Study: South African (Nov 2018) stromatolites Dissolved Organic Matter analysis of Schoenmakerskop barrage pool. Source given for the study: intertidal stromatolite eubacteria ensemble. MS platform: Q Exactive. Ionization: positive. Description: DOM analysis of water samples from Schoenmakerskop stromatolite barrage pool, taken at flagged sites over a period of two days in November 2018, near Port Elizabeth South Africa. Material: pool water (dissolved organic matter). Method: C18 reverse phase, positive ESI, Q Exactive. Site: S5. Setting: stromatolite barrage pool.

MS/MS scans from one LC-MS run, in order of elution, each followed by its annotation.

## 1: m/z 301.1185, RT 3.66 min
strong (>30%): 301.120 [precursor] 283.108 [C16H15N2O3+ (H2O lost)]
medium (5-30%): 257.129 [C15H17N2O2+ (CO2 lost)] 116.071 [C5H10NO2+]
weak (<5%): 283.143 283.075 283.041 273.123 [C15H17N2O3+ (CO lost)] 269.090 265.099 257.166 255.113 [C15H15N2O2+ (CH2O2 lost)] 239.118 [C15H15N2O+ (CH2O3 lost)] 237.101 [C15H13N2O+ (CH2O2 + H2O lost)] 219.102 214.144 209.107 [C14H13N2+ (C2H4O4 lost)] 203.150 191.106 189.124 163.075 161.096 157.099 151.075 123.080 115.087 [C5H11N2O+] 113.060 99.044 95.049 87.044 [C4H7O2+] 86.097
-> Ion formula C16H17N2O4+; adduct and structure open. (p = 1.00)

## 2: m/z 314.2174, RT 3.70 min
strong (>30%): 297.191 [C13H29O7+ (NH3 lost)] 147.102 [C7H15O3+] 133.086 [C6H13O3+] 103.075 [C5H11O2+] 89.060 [C4H9O2+]
medium (5-30%): 177.112
weak (<5%): 296.130 296.097 279.123 253.165 209.138 87.044
-> C13H32NO7+; most likely C13H28O7 as [M+NH4]+. No structure assigned. (p = 0.99).
Possible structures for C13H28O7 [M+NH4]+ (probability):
hexaethylene glycol monomethyl ether, COCCOCCOCCOCCOCCOCCO: 0.46
something else: 0.54

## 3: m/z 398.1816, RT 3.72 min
strong (>30%): 381.155 [C19H25O8+ (NH3 lost)] 381.118 380.179 380.125 363.144 [C19H23O7+ (H2O + NH3 lost)] 363.107 345.134 [C19H21O6+ (2 H2O + NH3 lost)] 335.150 [C18H23O6+ (CH5NO2 lost)] 335.112 [C17H19O7+ (C2H9NO lost)] 317.138 [C18H21O5+ (CH7NO3 lost)] 317.101 [C17H17O6+ (C2H11NO2 lost)] 299.128 [C18H19O4+ (CH9NO4 lost)] 251.091 [C13H15O5+] 130.086
medium (5-30%): 345.097 334.137 327.123 [C19H19O5+ (H9NO3 lost)] 289.144 [C17H21O4+] 285.112 [C17H17O4+] 275.127 [C16H19O4+] 273.112 [C16H17O4+] 271.133 [C17H19O3+] 269.102 [C13H17O6+] 257.116 [C16H17O3+] 255.137 [C17H19O2+] 247.132 [C15H19O3+] 245.116 [C15H17O3+] 243.101 229.122 [C15H17O2+] 189.091 [C12H13O2+] 185.096 [C13H13O+] 184.073 [C9H12O4+•] 173.096 [C12H13O+] 99.044 [C5H7O2+] 85.065 [C5H9O+] 84.081
-> Ion formula C19H28NO8+; adduct and structure open. (p = 0.99)

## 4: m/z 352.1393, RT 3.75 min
strong (>30%): 352.141 [precursor] 334.129 [C17H20NO6+ (H2O lost)]
medium (5-30%): 335.113 [C17H19O7+ (NH3 lost)] 334.169 317.104 316.157 316.121 306.137 288.123 [C16H18NO4+ (CH2O2 + H2O lost)] 260.129
weak (<5%): 335.157 320.116 317.141 308.142 298.110 292.157 290.140 289.109 274.109 271.097 270.117 248.126 246.112 [C14H16NO3+] 231.102 229.110 228.104 222.148 [C13H20NO2+] 214.087 212.107 187.112 168.066 161.096 154.050 151.076 109.065 95.086 [C7H11+]
-> Ion formula C17H22NO7+; adduct and structure open. (p = 0.93)

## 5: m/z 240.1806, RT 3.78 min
strong (>30%): 103.075 [C5H11O2+ (*CCOCCOC)]
medium (5-30%): 223.154 [C10H23O5+ (NH3 lost)] 147.101 [C7H15O3+ (*CCOCCOCCOC)]
weak (<5%): 240.177 222.022 133.086 89.060
-> Tetraglyme, COCCOCCOCCOCCOC; C10H22O5, [M+NH4]+. No standard was run. Likely class: Organooxygen compounds. (p = 0.97).
Possible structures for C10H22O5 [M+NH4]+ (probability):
Tetraglyme, COCCOCCOCCOCCOC: 0.97
something else: 0.03

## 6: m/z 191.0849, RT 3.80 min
strong (>30%): 191.084 [precursor] 149.074 [C5H13N2OS+ (C2H2O lost)] 120.048 [C4H10NOS+ (C3H5NO lost)] 114.055 [C5H8NO2+ (C2H7NS lost)] 103.021 [C4H7OS+ (C3H8N2O lost)]
medium (5-30%): 174.058 [C7H12NO2S+ (NH3 lost)] 145.101 132.048 [C5H10NOS+ (C2H5NO lost)] 131.085 131.064 [C5H11N2S+ (C2H4O2 lost)] 114.038 [C5H8NS+ (C2H7NO2 lost)] 102.037 [C4H8NS+ (C3H7NO2 lost)] 95.086 [C7H11+ (H4N2O2S lost)] 86.096 [C5H12N+] 78.037 [C2H8NS+]
weak (<5%): 173.095 173.072 163.111 163.087 163.075 162.058 149.096 147.125 145.065 135.091 135.080 133.101 123.080 121.065 119.085 117.070 107.085 105.070 93.070 91.054 [C7H7+] 86.060
-> Ion formula C7H15N2O2S+; adduct and structure open. Likely class: Carboxylic acids and derivatives. (p = 1.00)

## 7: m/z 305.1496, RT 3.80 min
strong (>30%): 305.150 [precursor]
medium (5-30%): 287.139 [C16H19N2O3+ (H2O lost)] 287.102 273.123 [C15H17N2O3+ (CH4O lost)]
weak (<5%): 288.124 [C16H18NO4+ (NH3 lost)] 288.090 287.173 287.063 277.119 [C14H17N2O4+ (C2H4 lost)] 273.089 270.111 [C16H16NO3+ (H2O + NH3 lost)] 269.128 [C16H17N2O2+ (2 H2O lost)] 269.090 263.102 [C13H15N2O4+ (C3H6 lost)] 261.160 [C15H21N2O2+ (CO2 lost)] 260.092 [C14H14NO4+ (C2H7N lost)] 259.143 259.106 245.129 245.095 243.150 [C15H19N2O+ (CH2O3 lost)] 242.117 [C15H16NO2+ (CH5NO2 lost)] 241.116 213.125 203.083 199.111 [C14H15O+] 189.104 178.086 [C10H12NO2+] 175.123 [C11H15N2+] 160.099 [C10H12N2+•] 159.092 [C10H11N2+] 150.091 [C9H12NO+] 134.060 [C8H8NO+] 110.060 [C6H8NO+] 109.065 [C7H9O+] 107.085 [C8H11+]
-> Ion formula C16H21N2O4+; adduct and structure open. (p = 0.97)

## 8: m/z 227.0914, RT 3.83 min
strong (>30%): 209.081 [C11H13O4+ (H2O lost)] 181.086 [C10H13O3+ (CH2O2 lost)] 181.049 [C9H9O4+ (C2H6O lost)] 167.070 [C9H11O3+ (C2H4O2 lost)] 163.075 [C10H11O2+ (CH2O2 + H2O lost)] 155.070 [C8H11O3+ (C3H4O2 lost)] 140.047 [C7H8O3+•]
medium (5-30%): 212.094 209.113 209.045 195.029 191.106 191.070 [C11H11O3+ (2 H2O lost)] 183.091 182.079 165.091 [C10H13O2+ (CH2O3 lost)] 163.112 153.091 [C9H13O2+ (C2H2O3 lost)] 153.055 [C8H9O3+ (C3H6O2 lost)] 151.074 149.096 [C10H13O+ (CH2O4 lost)] 149.060 [C9H9O2+ (C2H6O3 lost)] 139.075 [C8H11O2+ (C3H4O3 lost)] 135.080 125.060 [C7H9O2+] 123.080 [C8H11O+] 123.044 [C7H7O2+] 121.101 121.065 [C8H9O+] 111.044 [C6H7O2+] 109.065 [C7H9O+] 107.086 [C8H11+] 97.065 [C6H9O+] 95.085 [C7H11+] 95.049 [C6H7O+] 93.070 [C7H9+]
-> C11H15O5+; most likely C11H14O5 as [M+H]+. No structure assigned. (p = 0.95)
